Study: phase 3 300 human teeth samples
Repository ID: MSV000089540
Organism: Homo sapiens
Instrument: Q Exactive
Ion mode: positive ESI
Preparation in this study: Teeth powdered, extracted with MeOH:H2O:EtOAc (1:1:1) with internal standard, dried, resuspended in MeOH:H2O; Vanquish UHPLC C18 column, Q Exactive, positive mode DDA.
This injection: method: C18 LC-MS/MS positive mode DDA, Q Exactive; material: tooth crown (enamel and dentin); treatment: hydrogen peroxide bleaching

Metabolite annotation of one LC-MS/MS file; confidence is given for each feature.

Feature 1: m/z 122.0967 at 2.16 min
- 56.9652 (10)
- 57.9364 (11)
- 63.0360 (10)
- 67.0544 (12)
- 70.0128 (20)
- 79.0181 (33)
- 79.0546 (23) = C6H7+ loss of C2H5N
- 88.0233 (15)
- 94.0653 (28) = C6H8N+ loss of C2H4
- 105.0701 (23) = C8H9+ loss of NH3
- 107.0732 (338) = C7H9N+•
- 122.0967 (999) = C8H12N+ precursor
Annotation?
C8H12N+; most likely C8H11N as [M+H]+. No structure assigned. Likely class: Benzene and substituted derivatives. Confidence 0.93.
Ranked candidates for C8H11N [M+H]+: 2,6-Xylidine, Cc1cccc(C)c1N (23%); 2,5-Xylidine, Cc1ccc(C)c(N)c1 (6%); 3,5-Xylidine, Cc1cc(C)cc(N)c1 (5%); 2,3-Xylidine, Cc1cccc(N)c1C (4%); 2,4-Dimethylaniline, Cc1ccc(N)c(C)c1 (4%); not listed (58%)

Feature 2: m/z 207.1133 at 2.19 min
- 70.0656 (60) = C4H8N+
- 120.0811 (999) = C8H10N+ loss of C3H5NO2
- 121.0843 (51)
- 123.0919 (66) = C7H11N2+ loss of C4H4O2
- 148.0757 (43) = C9H10NO+ loss of C2H5NO
- 160.1116 (32)
- 162.0916 (364) = C10H12NO+ loss of CH3NO
- 162.1281 (31)
- 165.1029 (39)
- 178.1228 (42)
- 189.1026 (39)
- 190.0860 (43) = C11H12NO2+ loss of NH3
- 190.1231 (357)
- 207.1133 (210) = C11H15N2O2+ precursor
What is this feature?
Composition C11H15N2O2+; not identified further. Confidence 1.00.
Ranked candidates for C11H14N2O2 [M+H]+: 2-acetamido-3-phenylpropanamide, CC(=O)NC(Cc1ccccc1)C(N)=O (11%); not listed (89%)

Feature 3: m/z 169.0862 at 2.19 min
- 81.0701 (335) = C6H9+ loss of C3H4O3
- 98.0965 (82)
- 109.0651 (999) = C7H9O+ loss of C2H4O2
- 111.0443 (365) = C6H7O2+ loss of C3H6O
- 113.1076 (54)
- 123.0807 (462) = C8H11O+ loss of CH2O2
- 127.0756 (209) = C7H11O2+ loss of C2H2O
- 140.1072 (73)
- 141.1023 (55)
- 150.0912 (85)
- 151.0758 (175) = C9H11O2+ loss of H2O
- 152.0712 (69)
- 152.1074 (122)
- 169.0876 (165) = C9H13O3+ precursor
Best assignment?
C9H13O3+; most likely C9H12O3 as [M+H]+. No structure assigned. Confidence 0.93.
Ranked candidates for C9H12O3 [M+H]+: 3-methyl-2-(3-oxobutyl)-2H-furan-5-one, CC(=O)CCC1OC(=O)C=C1C (22%); 3,5-dimethyl-5-(2-oxopropyl)furan-2-one, CC(=O)CC1(C)C=C(C)C(=O)O1 (10%); CC(=O)CCC1=C(C)COC1=O (in silico) (5%); not listed (63%)

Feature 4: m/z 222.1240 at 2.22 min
- 70.0656 (187) = C4H8N+
- 72.0812 (999) = C4H10N+
- 84.0811 (102) = C5H10N+
- 94.0290 (197) = C5H4NO+
- 129.1026 (993) = C6H13N2O+ loss of C5H3NO
- 151.0506 (123) = C7H7N2O2+ loss of C4H9N
- 155.0815 (94) = C7H11N2O2+ loss of C4H5N
- 163.0867 (259) = C9H11N2O+ loss of C2H5NO
- 165.1026 (243) = C9H13N2O+ loss of C2H3NO
- 177.1034 (104) = C10H13N2O+ loss of CH3NO
- 191.0820 (165) = C10H11N2O2+ loss of CH5N
- 204.1386 (97)
- 205.0974 (250) = C11H13N2O2+ loss of NH3
- 222.1254 (89) = C11H16N3O2+ precursor
What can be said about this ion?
Composition C11H16N3O2+; not identified further. Likely class: Carboxylic acids and derivatives. Confidence 0.96.

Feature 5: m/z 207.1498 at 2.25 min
- 70.0655 (161) = C4H8N+
- 108.0444 (65) = C6H6NO+ loss of C6H13N
- 120.0812 (118) = C8H10N+ loss of C4H9NO
- 148.0760 (115) = C9H10NO+ loss of C3H9N
- 162.0913 (123) = C10H12NO+ loss of C2H7N
- 163.0869 (112) = C9H11N2O+ loss of C3H8
- 165.1027 (77) = C9H13N2O+ loss of C3H6
- 178.1229 (123) = C11H16NO+ loss of CH3N
- 179.1182 (330) = C10H15N2O+ loss of C2H4
- 189.1025 (127)
- 189.1394 (71) = C12H17N2+ loss of H2O
- 190.0856 (90)
- 190.1229 (477) = C12H16NO+ loss of NH3
- 207.1493 (999) = C12H19N2O+ precursor
Annotation?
Composition C12H19N2O+; not identified further. Confidence 0.91.

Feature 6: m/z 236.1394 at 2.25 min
- 70.0656 (663) = C4H8N+
- 72.0812 (142) = C4H10N+
- 84.0809 (306) = C5H10N+
- 109.0763 (357) = C6H9N2+
- 112.0762 (112) = C6H10NO+
- 120.0812 (348) = C8H10N+
- 139.0868 (124) = C7H11N2O+ loss of C5H7NO
- 177.1028 (213) = C10H13N2O+ loss of C2H5NO
- 191.0815 (112) = C10H11N2O2+ loss of C2H7N
- 191.1188 (203) = C11H15N2O+ loss of CH3NO
- 208.1448 (474) = C11H18N3O+ loss of CO
- 219.1132 (237) = C12H15N2O2+ loss of NH3
- 219.1495 (247)
- 236.1404 (999) = C12H18N3O2+ precursor
Which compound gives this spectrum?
Best ion formula, uncertain: C12H18N3O2+. Confidence 0.84.

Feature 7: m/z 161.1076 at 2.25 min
- 97.9042 (6)
- 101.9499 (9)
- 120.0811 (18) = C8H10N+ loss of C2H3N
- 133.0762 (8) = C8H9N2+ loss of C2H4
- 134.0608 (8)
- 144.0809 (9) = C10H10N+ loss of NH3
- 146.0846 (17) = C9H10N2+•
- 161.1076 (999) = C10H13N2+ precursor
What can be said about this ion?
Composition C10H13N2+; not identified further. Confidence 0.98.

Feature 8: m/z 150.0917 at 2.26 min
- 77.0713 (24)
- 82.0140 (39)
- 86.9774 (27)
- 91.0544 (756) = C7H7+ loss of C2H5NO
- 92.0577 (90)
- 95.0605 (48)
- 105.1072 (26)
- 106.0656 (52) = C7H8N+ loss of C2H4O
- 109.0760 (29)
- 110.0092 (62)
- 110.0969 (42)
- 128.0196 (81)
- 133.0760 (29)
- 150.0918 (999) = C9H12NO+ precursor
Best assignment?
Composition C9H12NO+; not identified further. Confidence 0.97.

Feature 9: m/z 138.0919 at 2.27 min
- 68.0499 (69) = C4H6N+ loss of C4H6O
- 72.0448 (132) = C3H6NO+ loss of C5H6
- 82.0652 (20) = C5H8N+ loss of C3H4O
- 93.0700 (20) = C7H9+ loss of CH3NO
- 94.0290 (62) = C5H4NO+ loss of C3H8
- 94.0650 (19) = C6H8N+ loss of C2H4O
- 95.0858 (24) = C7H11+ loss of HNCO
- 96.0809 (281) = C6H10N+ loss of C2H2O
- 97.0648 (29) = C6H9O+ loss of C2H3N
- 110.0600 (22) = C6H8NO+ loss of C2H4
- 110.0968 (107) = C7H12N+ loss of CO
- 111.0914 (21)
- 122.0604 (116) = C7H8NO+ loss of CH4
- 138.0918 (999) = C8H12NO+ precursor
What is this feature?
Composition C8H12NO+; not identified further. Confidence 0.99.
Ranked candidates for C8H11NO [M+H]+: 2-Acetyl-1-ethylpyrrole, CCn1cccc1C(C)=O (15%); not listed (85%)

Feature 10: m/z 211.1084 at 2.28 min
- 70.0655 (194) = C4H8N+
- 72.0812 (652) = C4H10N+
- 84.0446 (268) = C4H6NO+
- 100.0760 (176) = C5H10NO+
- 105.0338 (299) = C7H5O+
- 112.0396 (999) = C5H6NO2+ loss of C5H9NO
- 122.0606 (154) = C7H8NO+ loss of C3H7NO2
- 140.0346 (273) = C6H6NO3+ loss of C4H9N
- 149.0601 (543) = C9H9O2+ loss of CH6N2O
- 165.1022 (200) = C9H13N2O+ loss of CH2O2
- 193.0979 (438) = C10H13N2O2+ loss of H2O
- 193.1342 (237)
- 194.1184 (181)
- 211.1077 (436) = C10H15N2O3+ precursor
Identity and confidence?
Composition C10H15N2O3+; not identified further. Confidence 1.00.

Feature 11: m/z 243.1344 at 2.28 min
- 70.0656 (45) = C4H8N+
- 72.0812 (108) = C4H10N+
- 84.0446 (636) = C4H6NO+
- 85.0479 (60)
- 86.0966 (999) = C5H12N+
- 87.0999 (154)
- 129.0665 (70) = C5H9N2O2+
- 132.1023 (648) = C6H14NO2+
- 133.1058 (97)
- 141.0663 (79)
- 145.1339 (165)
- 197.1291 (339) = C10H17N2O2+ loss of CH2O2
- 198.1325 (89)
- 227.1181 (55)
Annotation?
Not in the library, but it fragments like Pyroglutamylvaline (CC(C)C(NC(=O)C1CCC(=O)N1)C(=O)O) offset by +14.0157 = +CH2. Ion C11H19N2O4+, neutral C11H18N2O4. The scaffold is a hypothesis.

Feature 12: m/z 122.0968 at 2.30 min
- 67.0546 (139) = C5H7+ loss of C3H5N
- 69.0340 (115)
- 70.9620 (95)
- 79.0546 (423) = C6H7+ loss of C2H5N
- 81.0576 (174)
- 81.0702 (384) = C6H9+ loss of C2H3N
- 82.0289 (504)
- 82.0654 (219) = C5H8N+ loss of C3H4
- 94.0656 (162) = C6H8N+ loss of C2H4
- 95.0859 (254) = C7H11+ loss of HCN
- 96.0445 (706)
- 96.0809 (999) = C6H10N+ loss of C2H2
- 106.0652 (203) = C7H8N+ loss of CH4
- 109.0527 (100)
Which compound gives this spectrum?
Composition C8H12N+; not identified further. Confidence 0.95.

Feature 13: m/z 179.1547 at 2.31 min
- 84.0445 (14)
- 96.0806 (15) = C6H10N+ loss of C5H9N
- 105.0701 (16) = C8H9+ loss of C3H10N2
- 120.0812 (22) = C8H10N+ loss of C3H9N
- 122.0604 (26)
- 122.0967 (21) = C8H12N+ loss of C3H7N
- 137.0715 (16)
- 138.0921 (20)
- 151.0867 (27)
- 151.1234 (118) = C9H15N2+ loss of C2H4
- 161.1165 (17)
- 162.0913 (31)
- 162.1283 (24) = C11H16N+ loss of NH3
- 179.1547 (999) = C11H19N2+ precursor
Best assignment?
Composition C11H19N2+; not identified further. Confidence 0.98.

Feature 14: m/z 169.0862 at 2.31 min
- 69.0339 (87) = C4H5O+
- 81.0702 (366) = C6H9+ loss of C3H4O3
- 85.0762 (175)
- 86.0966 (142)
- 99.0805 (63) = C6H11O+ loss of C3H2O2
- 109.0651 (999) = C7H9O+ loss of C2H4O2
- 110.0604 (61)
- 111.0444 (410) = C6H7O2+ loss of C3H6O
- 123.0810 (451) = C8H11O+ loss of CH2O2
- 127.0759 (244) = C7H11O2+ loss of C2H2O
- 127.1235 (205)
- 150.0917 (68)
- 151.0765 (103) = C9H11O2+ loss of H2O
- 152.1074 (99)
Which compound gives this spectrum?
The ion is best explained as C9H13O3+.

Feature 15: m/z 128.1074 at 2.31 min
- 52.9801 (42)
- 57.0704 (184) = C4H9+ loss of C3H5NO
- 61.0398 (47)
- 71.0864 (66) = C5H11+ loss of C2H3NO
- 74.0604 (999) = C3H8NO+ loss of C4H6
- 88.1124 (103)
- 88.9529 (142)
- 97.0077 (65)
What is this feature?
Composition C7H14NO+; not identified further. Confidence 0.99.

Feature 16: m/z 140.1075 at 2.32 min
- 55.0548 (25) = C4H7+ loss of C4H7NO
- 67.0547 (27) = C5H7+ loss of C3H7NO
- 70.0655 (36) = C4H8N+ loss of C4H6O
- 81.0702 (59) = C6H9+ loss of C2H5NO
- 82.0653 (22) = C5H8N+ loss of C3H6O
- 84.0447 (24) = C4H6NO+ loss of C4H8
- 95.0857 (63) = C7H11+ loss of CH3NO
- 96.0811 (34) = C6H10N+ loss of C2H4O
- 97.0651 (28) = C6H9O+ loss of C2H5N
- 98.0604 (31) = C5H8NO+ loss of C3H6
- 98.0967 (93) = C6H12N+ loss of C2H2O
- 111.9687 (27)
- 112.0757 (28) = C6H10NO+ loss of C2H4
- 140.1076 (999) = C8H14NO+ precursor
Annotation?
Composition C8H14NO+; not identified further. Confidence 0.99.

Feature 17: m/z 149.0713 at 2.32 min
- 104.0497 (7) = C7H6N+ loss of CH3NO
- 105.0340 (8) = C7H5O+ loss of CH4N2
- 121.0763 (7) = C7H9N2+ loss of CO
- 128.0195 (5)
- 131.0603 (8) = C8H7N2+ loss of H2O
- 132.0531 (6)
- 133.0764 (6)
- 149.0713 (999) = C8H9N2O+ precursor
What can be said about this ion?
Composition C8H9N2O+; not identified further. Confidence 0.99.

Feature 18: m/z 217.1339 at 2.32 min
- 70.0656 (46) = C4H8N+
- 80.0497 (16) = C5H6N+
- 97.0648 (16) = C6H9O+
- 111.0441 (15)
- 120.0812 (76) = C8H10N+ loss of C5H7NO
- 123.0556 (112) = C6H7N2O+ loss of C7H10
- 123.0803 (15) = C8H11O+ loss of C5H6N2
- 134.0965 (24) = C9H12N+ loss of C4H5NO
- 155.0703 (15)
- 172.1121 (14) = C12H14N+ loss of CH3NO
- 189.1390 (18) = C12H17N2+ loss of CO
- 199.1236 (51) = C13H15N2+ loss of H2O
- 200.1068 (37) = C13H14NO+ loss of NH3
- 217.1335 (999) = C13H17N2O+ precursor
Best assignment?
Composition C13H17N2O+; not identified further. Confidence 0.91.

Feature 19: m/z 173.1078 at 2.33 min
- 56.0321 (5)
- 78.8829 (7)
- 82.0525 (11)
- 95.0605 (110) = C5H7N2+ loss of C6H6
- 97.0650 (23)
- 133.0761 (7) = C8H9N2+ loss of C3H4
- 173.1078 (999) = C11H13N2+ precursor
Which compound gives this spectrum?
Composition C11H13N2+; not identified further. Likely class: Benzene and substituted derivatives. Confidence 0.98.

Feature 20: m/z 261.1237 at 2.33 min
- 70.0655 (80) = C4H8N+
- 86.0603 (384) = C4H8NO+
- 97.0648 (45) = C6H9O+
- 101.0598 (94) = C5H9O2+
- 109.0651 (62) = C7H9O+
- 114.0554 (117) = C5H8NO2+
- 120.0812 (999) = C8H10N+
- 131.0494 (73) = C9H7O+
- 167.0708 (48) = C9H11O3+ loss of C5H6N2
- 169.0860 (165) = C9H13O3+ loss of C5H4N2
- 233.1290 (75) = C13H17N2O2+ loss of CO
- 234.1611 (77)
- 243.1491 (55)
- 261.1240 (493) = C14H17N2O3+ precursor
Annotation?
Composition C14H17N2O3+; not identified further. Likely class: Carboxylic acids and derivatives. Confidence 1.00.

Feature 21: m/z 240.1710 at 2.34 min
- 70.0656 (940) = C4H8N+
- 71.0688 (35)
- 72.0811 (36)
- 86.0966 (101) = C5H12N+
- 127.0870 (999) = C6H11N2O+
- 128.0904 (36)
- 141.1025 (39)
- 143.1183 (162) = C7H15N2O+ loss of C5H7NO
- 155.0819 (205) = C7H11N2O2+ loss of C5H11N
- 169.1338 (33)
- 182.1178 (39)
- 183.1498 (397) = C10H19N2O+ loss of C2H3NO
- 223.1446 (131) = C12H19N2O2+ loss of NH3
- 240.1713 (47) = C12H22N3O2+ precursor
Which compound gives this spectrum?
Composition C12H22N3O2+; not identified further. Likely class: Carboxylic acids and derivatives. Confidence 0.99.

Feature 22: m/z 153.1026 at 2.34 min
- 83.0606 (80) = C4H7N2+ loss of C4H6O
- 91.0544 (25) = C7H7+ loss of CH6N2O
- 93.0700 (106) = C7H9+ loss of CH4N2O
- 94.0651 (29) = C6H8N+ loss of C2H5NO
- 96.0809 (36) = C6H10N+ loss of C2H3NO
- 107.0857 (31)
- 108.0809 (40) = C7H10N+ loss of CH3NO
- 110.0964 (36) = C7H12N+ loss of HNCO
- 111.0808 (129) = C7H11O+ loss of CH2N2
- 125.1077 (27) = C7H13N2+ loss of CO
- 130.0169 (30)
- 135.0809 (29)
- 138.0790 (32) = C7H10N2O+•
- 153.1024 (999) = C8H13N2O+ precursor
Which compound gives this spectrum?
Composition C8H13N2O+; not identified further. Confidence 0.99.

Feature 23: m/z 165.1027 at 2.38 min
- 94.0290 (30) = C5H4NO+ loss of C4H9N
- 96.0811 (26) = C6H10N+ loss of C3H3NO
- 98.0604 (78) = C5H8NO+ loss of C4H5N
- 109.0766 (34) = C6H9N2+ loss of C3H4O
- 120.0811 (196) = C8H10N+ loss of CH3NO
- 122.0967 (67) = C8H12N+ loss of HNCO
- 123.0807 (28) = C8H11O+ loss of CH2N2
- 123.0918 (62) = C7H11N2+ loss of C2H2O
- 124.0763 (27) = C7H10NO+ loss of C2H3N
- 137.1074 (53) = C8H13N2+ loss of CO
- 138.0918 (29) = C8H12NO+ loss of HCN
- 147.0923 (31) = C9H11N2+ loss of H2O
- 148.0766 (97) = C9H10NO+ loss of NH3
- 165.1025 (999) = C9H13N2O+ precursor
Best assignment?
Composition C9H13N2O+; not identified further. Confidence 1.00.

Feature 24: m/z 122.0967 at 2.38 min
- 79.0182 (20)
- 79.0543 (30) = C6H7+ loss of C2H5N
- 81.0576 (28)
- 88.0237 (26)
- 93.0573 (23)
- 94.0653 (289) = C6H8N+ loss of C2H4
- 105.0702 (50) = C8H9+ loss of NH3
- 107.0731 (180) = C7H9N+•
- 122.0968 (999) = C8H12N+ precursor
Annotation?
C8H12N+; most likely C8H11N as [M+H]+. No structure assigned. Confidence 0.94.

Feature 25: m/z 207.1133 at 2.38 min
- 70.0655 (243) = C4H8N+
- 105.0700 (619) = C8H9+
- 110.0600 (159) = C6H8NO+ loss of C5H7NO
- 120.0810 (349) = C8H10N+ loss of C3H5NO2
- 133.0653 (999) = C9H9O+ loss of C2H6N2O
- 148.0758 (152) = C9H10NO+ loss of C2H5NO
- 161.0714 (567) = C9H9N2O+ loss of C2H6O
- 162.0910 (304) = C10H12NO+ loss of CH3NO
- 165.1026 (281) = C9H13N2O+ loss of C2H2O
- 189.0659 (155)
- 189.1020 (216) = C11H13N2O+ loss of H2O
- 190.0867 (227) = C11H12NO2+ loss of NH3
- 190.1228 (295)
- 207.1131 (969) = C11H15N2O2+ precursor
Identity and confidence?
Composition C11H15N2O2+; not identified further. Confidence 1.00.

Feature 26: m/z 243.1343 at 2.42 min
- 70.0655 (27) = C4H8N+
- 72.0812 (36) = C4H10N+
- 84.0446 (560) = C4H6NO+
- 86.0967 (999) = C5H12N+
- 87.0998 (28)
- 88.0755 (22)
- 97.0650 (58)
- 109.0764 (188)
- 129.0663 (92) = C5H9N2O2+
- 132.1023 (692) = C6H14NO2+
- 133.1056 (22)
- 141.0662 (65)
- 197.1291 (411) = C10H17N2O2+ loss of CH2O2
- 198.1322 (25)
Identity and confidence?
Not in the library, but it fragments like Pyroglutamylvaline (CC(C)C(NC(=O)C1CCC(=O)N1)C(=O)O) offset by +14.0157 = +CH2. Formula C11H18N2O4, [M+H]+. Suggests one more CH2 (methylated form or homolog). Treat the relationship as a lead only.

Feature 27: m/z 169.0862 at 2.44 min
- 69.0339 (57) = C4H5O+
- 70.0654 (97)
- 79.0546 (58) = C6H7+ loss of C3H6O3
- 81.0701 (332) = C6H9+ loss of C3H4O3
- 95.0855 (58) = C7H11+ loss of C2H2O3
- 99.0807 (55) = C6H11O+ loss of C3H2O2
- 109.0651 (999) = C7H9O+ loss of C2H4O2
- 111.0443 (408) = C6H7O2+ loss of C3H6O
- 123.0808 (460) = C8H11O+ loss of CH2O2
- 124.1125 (66)
- 127.0758 (249) = C7H11O2+ loss of C2H2O
- 151.0760 (162) = C9H11O2+ loss of H2O
- 152.1076 (76)
- 169.0861 (250) = C9H13O3+ precursor
What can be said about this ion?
Composition C9H13O3+; not identified further. Confidence 1.00.

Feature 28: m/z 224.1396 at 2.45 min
- 70.0657 (359) = C4H8N+
- 72.0812 (286) = C4H10N+
- 84.0810 (179) = C5H10N+
- 86.0966 (692) = C5H12N+
- 93.0450 (299) = C5H5N2+
- 132.1020 (215) = C6H14NO2+ loss of C5H4N2
- 150.0916 (165) = C9H12NO+ loss of C2H6N2O
- 153.1384 (187) = C9H17N2+ loss of C2HNO2
- 165.1025 (170) = C9H13N2O+ loss of C2H5NO
- 179.1183 (999) = C10H15N2O+ loss of CH3NO
- 205.1341 (169)
- 207.1132 (828) = C11H15N2O2+ loss of NH3
- 207.1497 (389)
- 224.1396 (939) = C11H18N3O2+ precursor
What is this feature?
C11H18N3O2+; most likely C11H17N3O2 as [M+H]+. No structure assigned. Confidence 0.79.

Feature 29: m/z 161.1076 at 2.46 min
- 68.0500 (16) = C4H6N+ loss of C6H7N
- 100.8782 (7)
- 101.9497 (8)
- 116.0708 (9)
- 117.0695 (7) = C9H9+ loss of CH4N2
- 119.0608 (12) = C7H7N2+ loss of C3H6
- 119.9602 (7)
- 120.0822 (8)
- 133.0765 (13) = C8H9N2+ loss of C2H4
- 134.0963 (6) = C9H12N+ loss of HCN
- 143.0607 (8)
- 144.0810 (9) = C10H10N+ loss of NH3
- 146.0838 (17) = C9H10N2+•
- 161.1076 (999) = C10H13N2+ precursor
What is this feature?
Composition C10H13N2+; not identified further. Confidence 1.00.

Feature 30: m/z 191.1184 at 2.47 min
- 68.0499 (999) = C4H6N+
- 82.0655 (143) = C5H8N+
- 94.0289 (199) = C5H4NO+ loss of C6H11N
- 99.0919 (136) = C5H11N2+ loss of C6H4O
- 107.0494 (52) = C7H7O+ loss of C4H8N2
- 108.0809 (45) = C7H10N+ loss of C4H5NO
- 133.0652 (42) = C9H9O+ loss of C2H6N2
- 150.0915 (60) = C9H12NO+ loss of C2H3N
- 163.1233 (55) = C10H15N2+ loss of CO
- 165.1030 (55) = C9H13N2O+ loss of C2H2
- 174.0919 (179) = C11H12NO+ loss of NH3
- 174.1284 (63)
- 175.0875 (47) = C10H11N2O+ loss of CH4
- 191.1185 (752) = C11H15N2O+ precursor
Best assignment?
Composition C11H15N2O+; not identified further. Confidence 0.97.
